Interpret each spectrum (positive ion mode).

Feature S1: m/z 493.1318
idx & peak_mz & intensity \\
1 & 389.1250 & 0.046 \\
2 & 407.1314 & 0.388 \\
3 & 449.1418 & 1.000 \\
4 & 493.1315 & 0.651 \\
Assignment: Likely formula C21H26O12 ([M+Na]+, ion C21H26NaO12+). (p = 0.98). Observed at 4.8 min.
Annotated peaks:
493.1315 precursor
449.1418 C20H26NaO10+
407.1314 C18H24NaO9+

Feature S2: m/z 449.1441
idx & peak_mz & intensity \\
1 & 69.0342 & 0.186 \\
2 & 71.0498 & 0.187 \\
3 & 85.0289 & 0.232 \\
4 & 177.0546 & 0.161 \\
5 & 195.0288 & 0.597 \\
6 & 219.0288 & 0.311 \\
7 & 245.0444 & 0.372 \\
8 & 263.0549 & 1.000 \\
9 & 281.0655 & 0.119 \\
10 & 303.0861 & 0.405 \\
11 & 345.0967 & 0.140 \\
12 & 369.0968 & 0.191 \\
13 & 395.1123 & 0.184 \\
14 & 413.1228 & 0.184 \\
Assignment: The ion is C22H25O10+. (p = 1.00). Observed at 4.8 min.
Annotated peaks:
413.1228 C22H21O8+
395.1123 C22H19O7+
369.0968 C20H17O7+
345.0967 C18H17O7+
303.0861 C16H15O6+
281.0655 C13H13O7+
263.0549 C13H11O6+
245.0444 C13H9O5+
219.0288 C11H7O5+
195.0288 C9H7O5+
177.0546 C10H9O3+
85.0289 C4H5O2+
71.0498 C4H7O+
69.0342 C4H5O+

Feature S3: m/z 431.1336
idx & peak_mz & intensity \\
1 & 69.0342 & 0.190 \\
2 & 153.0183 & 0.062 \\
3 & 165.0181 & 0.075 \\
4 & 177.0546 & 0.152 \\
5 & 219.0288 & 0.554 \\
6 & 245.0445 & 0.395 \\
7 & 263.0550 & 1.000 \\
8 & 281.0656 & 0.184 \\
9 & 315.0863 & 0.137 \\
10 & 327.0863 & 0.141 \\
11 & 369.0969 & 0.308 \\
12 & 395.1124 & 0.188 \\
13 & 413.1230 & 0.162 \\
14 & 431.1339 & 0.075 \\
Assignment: The ion is C22H23O9+. (p = 0.99). Observed at 4.8 min.
Annotated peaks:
431.1339 precursor
413.1230 C22H21O8+
395.1124 C22H19O7+
369.0969 C20H17O7+
327.0863 C18H15O6+
315.0863 C17H15O6+
281.0656 C13H13O7+
263.0550 C13H11O6+
245.0445 C13H9O5+
219.0288 C11H7O5+
177.0546 C10H9O3+
165.0181 C8H5O4+
153.0183 C7H5O4+
69.0342 C4H5O+

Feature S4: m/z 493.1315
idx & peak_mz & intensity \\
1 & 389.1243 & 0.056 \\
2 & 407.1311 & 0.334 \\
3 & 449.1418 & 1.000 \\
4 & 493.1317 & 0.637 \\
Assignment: Likely formula C21H26O12 ([M+Na]+, ion C21H26NaO12+). Class: Cinnamic acids and derivatives. (p = 0.98). Observed at 4.8 min.
Annotated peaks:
493.1317 precursor
449.1418 C20H26NaO10+
407.1311 C18H24NaO9+
389.1243 C20H21O8+

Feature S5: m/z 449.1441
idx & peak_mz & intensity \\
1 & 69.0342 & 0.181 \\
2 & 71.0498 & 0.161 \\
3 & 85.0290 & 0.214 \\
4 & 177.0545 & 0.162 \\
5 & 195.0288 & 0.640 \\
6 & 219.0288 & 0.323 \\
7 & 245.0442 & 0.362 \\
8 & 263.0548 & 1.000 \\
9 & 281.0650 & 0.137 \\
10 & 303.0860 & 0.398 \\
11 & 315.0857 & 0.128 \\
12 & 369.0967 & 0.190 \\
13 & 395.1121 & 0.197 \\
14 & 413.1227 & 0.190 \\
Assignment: The ion is C22H25O10+. Class: Flavonoids. (p = 1.00). Observed at 4.8 min.
Annotated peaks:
413.1227 C22H21O8+
395.1121 C22H19O7+
369.0967 C20H17O7+
315.0857 C17H15O6+
303.0860 C16H15O6+
281.0650 C13H13O7+
263.0548 C13H11O6+
245.0442 C13H9O5+
219.0288 C11H7O5+
195.0288 C9H7O5+
177.0545 C10H9O3+
85.0290 C4H5O2+
71.0498 C4H7O+
69.0342 C4H5O+

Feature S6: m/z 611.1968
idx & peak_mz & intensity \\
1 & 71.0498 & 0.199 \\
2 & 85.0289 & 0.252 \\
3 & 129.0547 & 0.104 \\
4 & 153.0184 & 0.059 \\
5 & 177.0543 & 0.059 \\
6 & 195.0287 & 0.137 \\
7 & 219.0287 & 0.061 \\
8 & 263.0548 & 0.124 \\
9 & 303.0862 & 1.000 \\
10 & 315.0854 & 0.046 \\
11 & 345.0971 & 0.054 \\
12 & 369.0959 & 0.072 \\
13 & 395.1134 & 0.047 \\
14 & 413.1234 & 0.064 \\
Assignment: Neohesperidin, COc1ccc(C2CC(=O)c3c(O)cc(OC4OC(CO)C(O)C(O)C4OC4OC(C)C(O)C(O)C4O)cc3O2)cc1O or a close isomer (C28H34O15, [M+H]+). (p = 0.96). Observed at 4.8 min.
Annotated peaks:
413.1234 C22H21O8+
345.0971 C18H17O7+
303.0862 C16H15O6+
263.0548 C13H11O6+
219.0287 C11H7O5+
195.0287 C9H7O5+
177.0543 C10H9O3+
153.0184 C7H5O4+
129.0547 C6H9O3+
85.0289 C4H5O2+
71.0498 C4H7O+
Possible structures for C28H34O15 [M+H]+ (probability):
Hesperidin, COc1ccc(C2CC(=O)c3c(O)cc(OC4OC(COC5OC(C)C(O)C(O)C5O)C(O)C(O)C4O)cc3O2)cc1O: 0.30
Neohesperidin, COc1ccc(C2CC(=O)c3c(O)cc(OC4OC(CO)C(O)C(O)C4OC4OC(C)C(O)C(O)C4O)cc3O2)cc1O: 0.15
something else: 0.55

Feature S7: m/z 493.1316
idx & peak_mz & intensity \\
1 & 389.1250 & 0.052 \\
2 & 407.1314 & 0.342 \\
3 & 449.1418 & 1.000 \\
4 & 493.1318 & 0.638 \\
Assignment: Likely formula C21H26O12 ([M+Na]+, ion C21H26NaO12+). (p = 0.98). Observed at 4.8 min.
Annotated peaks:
493.1318 precursor
449.1418 C20H26NaO10+
407.1314 C18H24NaO9+

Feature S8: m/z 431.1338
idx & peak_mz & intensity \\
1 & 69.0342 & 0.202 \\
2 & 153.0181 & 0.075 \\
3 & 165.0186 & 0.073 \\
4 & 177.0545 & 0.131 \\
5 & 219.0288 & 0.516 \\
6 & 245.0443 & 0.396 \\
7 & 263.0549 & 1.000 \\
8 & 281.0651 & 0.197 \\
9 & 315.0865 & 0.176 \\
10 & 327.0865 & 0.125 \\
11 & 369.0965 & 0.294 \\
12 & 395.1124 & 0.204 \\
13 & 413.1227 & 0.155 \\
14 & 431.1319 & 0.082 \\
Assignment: The ion is C22H23O9+. (p = 0.99). Observed at 4.8 min.
Annotated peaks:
431.1319 precursor
413.1227 C22H21O8+
395.1124 C22H19O7+
369.0965 C20H17O7+
327.0865 C18H15O6+
315.0865 C17H15O6+
281.0651 C13H13O7+
263.0549 C13H11O6+
245.0443 C13H9O5+
219.0288 C11H7O5+
177.0545 C10H9O3+
165.0186 C8H5O4+
153.0181 C7H5O4+
69.0342 C4H5O+

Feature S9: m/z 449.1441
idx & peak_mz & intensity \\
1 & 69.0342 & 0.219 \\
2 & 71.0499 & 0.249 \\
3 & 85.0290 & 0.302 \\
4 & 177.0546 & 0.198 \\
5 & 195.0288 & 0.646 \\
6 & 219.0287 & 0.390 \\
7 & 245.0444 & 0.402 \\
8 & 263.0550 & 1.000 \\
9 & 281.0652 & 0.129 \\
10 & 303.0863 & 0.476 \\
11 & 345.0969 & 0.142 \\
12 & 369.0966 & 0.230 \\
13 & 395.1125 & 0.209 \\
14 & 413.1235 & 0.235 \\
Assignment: The ion is C22H25O10+. Class: Flavonoids. (p = 1.00). Observed at 4.8 min.
Annotated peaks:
413.1235 C22H21O8+
395.1125 C22H19O7+
369.0966 C20H17O7+
345.0969 C18H17O7+
303.0863 C16H15O6+
281.0652 C13H13O7+
263.0550 C13H11O6+
245.0444 C13H9O5+
219.0287 C11H7O5+
195.0288 C9H7O5+
177.0546 C10H9O3+
85.0290 C4H5O2+
71.0499 C4H7O+
69.0342 C4H5O+

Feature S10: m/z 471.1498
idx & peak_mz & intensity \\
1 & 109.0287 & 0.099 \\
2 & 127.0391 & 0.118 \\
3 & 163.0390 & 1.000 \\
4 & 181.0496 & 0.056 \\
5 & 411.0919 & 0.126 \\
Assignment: The ion is C21H27O12+. (p = 1.00). Observed at 4.8 min.
Annotated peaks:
411.0919 C18H19O11+
181.0496 C9H9O4+
163.0390 C9H7O3+
127.0391 C6H7O3+
109.0287 C6H5O2+

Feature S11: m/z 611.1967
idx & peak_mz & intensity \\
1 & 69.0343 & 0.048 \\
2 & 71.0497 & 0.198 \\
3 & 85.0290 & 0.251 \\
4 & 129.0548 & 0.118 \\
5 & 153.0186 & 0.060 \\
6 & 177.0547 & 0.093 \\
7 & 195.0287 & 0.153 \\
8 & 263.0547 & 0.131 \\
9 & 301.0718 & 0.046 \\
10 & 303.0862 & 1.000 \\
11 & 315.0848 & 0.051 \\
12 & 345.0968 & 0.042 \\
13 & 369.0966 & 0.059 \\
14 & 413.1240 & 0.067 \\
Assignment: Neohesperidin, COc1ccc(C2CC(=O)c3c(O)cc(OC4OC(CO)C(O)C(O)C4OC4OC(C)C(O)C(O)C4O)cc3O2)cc1O or a close isomer (C28H34O15, [M+H]+). (p = 1.00). Observed at 4.8 min.
Annotated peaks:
413.1240 C22H21O8+
369.0966 C20H17O7+
345.0968 C18H17O7+
303.0862 C16H15O6+
301.0718 C16H13O6+
263.0547 C13H11O6+
195.0287 C9H7O5+
177.0547 C10H9O3+
153.0186 C7H5O4+
129.0548 C6H9O3+
85.0290 C4H5O2+
71.0497 C4H7O+
69.0343 C4H5O+
Possible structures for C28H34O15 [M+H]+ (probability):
Hesperidin, COc1ccc(C2CC(=O)c3c(O)cc(OC4OC(COC5OC(C)C(O)C(O)C5O)C(O)C(O)C4O)cc3O2)cc1O: 0.30
Neohesperidin, COc1ccc(C2CC(=O)c3c(O)cc(OC4OC(CO)C(O)C(O)C4OC4OC(C)C(O)C(O)C4O)cc3O2)cc1O: 0.18
Clematin, COc1cc(C2CC(=O)c3c(O)cc(OC4OC(COC5OC(C)C(O)C(O)C5O)C(O)C(O)C4O)cc3O2)ccc1O: 0.04
something else: 0.48

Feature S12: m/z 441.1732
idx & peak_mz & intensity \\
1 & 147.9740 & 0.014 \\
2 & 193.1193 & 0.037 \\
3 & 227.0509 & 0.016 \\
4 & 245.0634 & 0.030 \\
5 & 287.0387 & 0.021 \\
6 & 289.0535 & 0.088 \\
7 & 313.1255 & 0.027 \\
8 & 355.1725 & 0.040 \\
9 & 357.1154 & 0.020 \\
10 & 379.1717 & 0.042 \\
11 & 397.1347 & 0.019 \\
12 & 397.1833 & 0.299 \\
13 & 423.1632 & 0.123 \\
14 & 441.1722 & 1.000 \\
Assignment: Likely formula C19H30O10 ([M+Na]+, ion C19H30NaO10+). (p = 0.97). Observed at 4.8 min.
Annotated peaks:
441.1722 precursor
423.1632 C19H28NaO9+
397.1833 C18H30NaO8+
357.1154 C14H22NaO9+
355.1725 C16H28NaO7+
313.1255 C13H22NaO7+
289.0535 C9H14NaO9+
287.0387 C9H12NaO9+
245.0634 C8H14NaO7+
193.1193 C10H18NaO2+
Possible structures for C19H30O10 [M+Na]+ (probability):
CC(C)C1=CC(OC2OC(COC(=O)CC(=O)O)C(O)C(O)C2O)C(C)(O)CC1: 0.12
C=CC(C)(O)CCC=C(C)COC1OC(COC(=O)CC(=O)O)C(O)C(O)C1O (in silico): 0.08
something else: 0.80

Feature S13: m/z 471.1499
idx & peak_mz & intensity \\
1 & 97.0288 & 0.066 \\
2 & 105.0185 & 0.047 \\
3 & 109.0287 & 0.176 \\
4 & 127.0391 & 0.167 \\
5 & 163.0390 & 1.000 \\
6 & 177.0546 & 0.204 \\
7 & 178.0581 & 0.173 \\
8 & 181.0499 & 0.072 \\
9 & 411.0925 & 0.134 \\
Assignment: Likely formula C21H26O12 ([M+H]+, ion C21H27O12+). (p = 0.96). Observed at 4.8 min.
Annotated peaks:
411.0925 C18H19O11+
181.0499 C9H9O4+
177.0546 C10H9O3+
163.0390 C9H7O3+
127.0391 C6H7O3+
109.0287 C6H5O2+
105.0185 C3H5O4+
97.0288 C5H5O2+

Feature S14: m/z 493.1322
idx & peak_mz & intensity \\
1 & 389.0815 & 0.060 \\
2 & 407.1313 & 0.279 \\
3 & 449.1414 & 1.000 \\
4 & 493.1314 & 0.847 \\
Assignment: Likely formula C21H26O12 ([M+Na]+, ion C21H26NaO12+). (p = 0.97). Observed at 4.9 min.
Annotated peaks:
493.1314 precursor
449.1414 C20H26NaO10+
407.1313 C18H24NaO9+

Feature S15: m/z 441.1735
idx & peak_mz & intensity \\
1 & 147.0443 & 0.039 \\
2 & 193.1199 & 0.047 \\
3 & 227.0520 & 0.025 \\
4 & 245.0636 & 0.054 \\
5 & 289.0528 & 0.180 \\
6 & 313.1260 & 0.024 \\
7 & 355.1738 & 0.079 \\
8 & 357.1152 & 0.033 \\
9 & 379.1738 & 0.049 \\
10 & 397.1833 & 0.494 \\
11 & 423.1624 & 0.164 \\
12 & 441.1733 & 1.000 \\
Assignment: Likely formula C19H30O10 ([M+Na]+, ion C19H30NaO10+). (p = 0.97). Observed at 4.9 min.
Annotated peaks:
441.1733 precursor
423.1624 C19H28NaO9+
397.1833 C18H30NaO8+
379.1738 C18H28NaO7+
357.1152 C14H22NaO9+
355.1738 C16H28NaO7+
313.1260 C13H22NaO7+
289.0528 C9H14NaO9+
245.0636 C8H14NaO7+
227.0520 C8H12NaO6+
193.1199 C10H18NaO2+
147.0443 C9H7O2+
Possible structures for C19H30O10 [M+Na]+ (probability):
CC(C)C1=CC(OC2OC(COC(=O)CC(=O)O)C(O)C(O)C2O)C(C)(O)CC1: 0.12
C=CC(C)(O)CCC=C(C)COC1OC(COC(=O)CC(=O)O)C(O)C(O)C1O (in silico): 0.08
something else: 0.80

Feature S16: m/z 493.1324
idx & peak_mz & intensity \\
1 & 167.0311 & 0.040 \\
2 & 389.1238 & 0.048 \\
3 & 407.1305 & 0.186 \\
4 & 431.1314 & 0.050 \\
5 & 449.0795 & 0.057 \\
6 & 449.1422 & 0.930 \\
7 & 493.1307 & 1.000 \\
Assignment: Likely formula C21H26O12 ([M+Na]+, ion C21H26NaO12+). (p = 0.97). Observed at 4.9 min.
Annotated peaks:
493.1307 precursor
449.1422 C20H26NaO10+
431.1314 C20H24NaO9+
407.1305 C18H24NaO9+
389.1238 C20H21O8+
167.0311 C6H8NaO4+

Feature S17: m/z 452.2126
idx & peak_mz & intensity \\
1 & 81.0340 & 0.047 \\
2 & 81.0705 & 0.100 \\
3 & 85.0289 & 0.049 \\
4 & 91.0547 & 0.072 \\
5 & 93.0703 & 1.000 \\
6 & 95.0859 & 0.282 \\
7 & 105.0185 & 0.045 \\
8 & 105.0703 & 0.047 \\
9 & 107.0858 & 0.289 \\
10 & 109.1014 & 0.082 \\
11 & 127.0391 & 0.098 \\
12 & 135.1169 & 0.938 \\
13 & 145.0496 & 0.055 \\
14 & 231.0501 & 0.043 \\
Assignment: Likely formula C19H30O11 ([M+NH4]+, ion C19H34NO11+). (p = 0.98). Observed at 4.9 min.
Annotated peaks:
231.0501 C9H11O7+
145.0496 C6H9O4+
135.1169 C10H15+
127.0391 C6H7O3+
109.1014 C8H13+
107.0858 C8H11+
105.0703 C8H9+
105.0185 C3H5O4+
95.0859 C7H11+
93.0703 C7H9+
91.0547 C7H7+
85.0289 C4H5O2+
81.0705 C6H9+
81.0340 C5H5O+

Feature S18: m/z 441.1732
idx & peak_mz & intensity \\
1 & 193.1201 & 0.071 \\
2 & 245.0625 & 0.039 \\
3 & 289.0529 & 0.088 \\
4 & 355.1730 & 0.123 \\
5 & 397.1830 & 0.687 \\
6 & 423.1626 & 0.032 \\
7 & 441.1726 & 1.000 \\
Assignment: Likely formula C19H30O10 ([M+Na]+, ion C19H30NaO10+). (p = 0.98). Observed at 4.9 min.
Annotated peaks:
441.1726 precursor
423.1626 C19H28NaO9+
397.1830 C18H30NaO8+
355.1730 C16H28NaO7+
289.0529 C9H14NaO9+
193.1201 C10H18NaO2+

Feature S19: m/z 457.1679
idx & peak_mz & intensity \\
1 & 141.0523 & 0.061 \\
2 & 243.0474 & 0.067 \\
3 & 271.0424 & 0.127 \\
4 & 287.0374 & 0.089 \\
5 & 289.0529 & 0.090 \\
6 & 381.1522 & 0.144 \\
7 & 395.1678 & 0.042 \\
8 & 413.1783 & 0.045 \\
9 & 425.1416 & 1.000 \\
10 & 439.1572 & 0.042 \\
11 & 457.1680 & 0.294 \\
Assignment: Likely formula C19H30O11 ([M+Na]+, ion C19H30NaO11+). (p = 0.98). Observed at 4.9 min.
Annotated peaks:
457.1680 precursor
439.1572 C19H28NaO10+
425.1416 C18H26NaO10+
413.1783 C18H30NaO9+
395.1678 C18H28NaO8+
381.1522 C17H26NaO8+
289.0529 C9H14NaO9+
287.0374 C9H12NaO9+
271.0424 C9H12NaO8+
243.0474 C8H12NaO7+
141.0523 C5H10NaO3+

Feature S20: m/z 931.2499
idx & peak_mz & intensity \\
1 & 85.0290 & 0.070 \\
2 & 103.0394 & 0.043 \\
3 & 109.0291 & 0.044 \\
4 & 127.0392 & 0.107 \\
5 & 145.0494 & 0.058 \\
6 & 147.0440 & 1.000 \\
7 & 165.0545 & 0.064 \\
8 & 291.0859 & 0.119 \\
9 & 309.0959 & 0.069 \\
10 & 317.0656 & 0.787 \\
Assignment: Likely formula C43H46O23 ([M+H]+, ion C43H47O23+). (p = 0.90). Observed at 4.9 min.
Annotated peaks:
317.0656 C16H13O7+
291.0859 C15H15O6+
165.0545 C9H9O3+
147.0440 C9H7O2+
145.0494 C6H9O4+
127.0392 C6H7O3+
109.0291 C6H5O2+
103.0394 C4H7O3+
85.0290 C4H5O2+

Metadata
Source: Citrus limonia
MS platform: Orbitrap Fusion
This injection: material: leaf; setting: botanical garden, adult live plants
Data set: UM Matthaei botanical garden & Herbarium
Keywords: Plant peptides
